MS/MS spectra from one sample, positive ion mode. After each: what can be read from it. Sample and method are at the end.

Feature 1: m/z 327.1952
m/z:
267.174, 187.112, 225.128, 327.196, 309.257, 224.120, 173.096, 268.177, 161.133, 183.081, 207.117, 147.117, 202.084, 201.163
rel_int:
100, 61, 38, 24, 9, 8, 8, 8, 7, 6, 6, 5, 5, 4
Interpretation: Composition C21H27O3+; not identified further. Confidence 1.00. Retention time: 5.2 min.
Annotated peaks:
  147.117 C11H15+
  161.133 C12H17+
  173.096 C12H13O+
  183.081 C13H11O+
  187.112 C13H15O+
  201.163 C15H21+
  207.117 C16H15+
  225.128 C16H17O+
  267.174 C19H23O+
  327.196 precursor
Possible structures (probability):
  COC(=O)C1(C)CCCC2(C)C1=CC(=O)c1cc(C(C)C)ccc12 as [M+H]+ 0.20
  COC(=O)C1(C)CCCC2(C)c3ccc(C(C)C)cc3C(=O)C(O)C12 as [M+H-H2O]+ 0.13
  not listed 0.67

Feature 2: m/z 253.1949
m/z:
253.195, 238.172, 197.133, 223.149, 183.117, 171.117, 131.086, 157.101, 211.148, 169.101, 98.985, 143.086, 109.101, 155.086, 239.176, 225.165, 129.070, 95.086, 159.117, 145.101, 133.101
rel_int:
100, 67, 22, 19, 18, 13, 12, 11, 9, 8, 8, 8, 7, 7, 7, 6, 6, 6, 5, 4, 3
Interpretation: Composition C19H25+; not identified further. Confidence 0.99. Retention time: 5.3 min.
Annotated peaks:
  95.086 C7H11+
  109.101 C8H13+
  129.070 C10H9+
  131.086 C10H11+
  133.101 C10H13+
  143.086 C11H11+
  145.101 C11H13+
  155.086 C12H11+
  157.101 C12H13+
  159.117 C12H15+
  169.101 C13H13+
  171.117 C13H15+
  183.117 C14H15+
  197.133 C15H17+
  211.148 C16H19+
  223.149 C17H19+
  225.165 C17H21+
  238.172 C18H22+•
  253.195 precursor

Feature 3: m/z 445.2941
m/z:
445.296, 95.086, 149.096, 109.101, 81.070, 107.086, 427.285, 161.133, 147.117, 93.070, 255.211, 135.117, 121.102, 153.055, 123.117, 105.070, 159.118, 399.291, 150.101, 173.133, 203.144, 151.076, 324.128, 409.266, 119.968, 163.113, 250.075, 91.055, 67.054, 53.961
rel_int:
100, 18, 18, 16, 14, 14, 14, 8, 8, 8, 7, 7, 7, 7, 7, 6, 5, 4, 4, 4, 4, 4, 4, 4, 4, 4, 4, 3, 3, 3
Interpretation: Composition C27H41O5+; not identified further. Confidence 0.99. Retention time: 5.3 min.
Annotated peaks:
  67.054 C5H7+
  81.070 C6H9+
  91.055 C7H7+
  93.070 C7H9+
  95.086 C7H11+
  105.070 C8H9+
  107.086 C8H11+
  109.101 C8H13+
  121.102 C9H13+
  123.117 C9H15+
  135.117 C10H15+
  147.117 C11H15+
  149.096 C10H13O+
  151.076 C9H11O2+
  153.055 C8H9O3+
  159.118 C12H15+
  161.133 C12H17+
  163.113 C11H15O+
  173.133 C13H17+
  203.144 C14H19O+
  255.211 C19H27+
  399.291 C26H39O3+
  427.285 C27H39O4+
  445.296 precursor

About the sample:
Organism or sample type: Rattus norvegicus
MS platform: Q Exactive
Study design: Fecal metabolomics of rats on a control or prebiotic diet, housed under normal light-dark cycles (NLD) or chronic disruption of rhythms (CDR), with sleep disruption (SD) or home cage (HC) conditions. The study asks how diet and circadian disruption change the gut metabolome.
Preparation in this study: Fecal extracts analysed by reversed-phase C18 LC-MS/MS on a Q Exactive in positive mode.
Setting: normal light-dark cycle
Material: feces
Treatment: prebiotic diet
Dataset: ONR Primary - Rat - fecal
Keywords: ONR, Stool, metabolomics, sleep, GNPS
MassIVE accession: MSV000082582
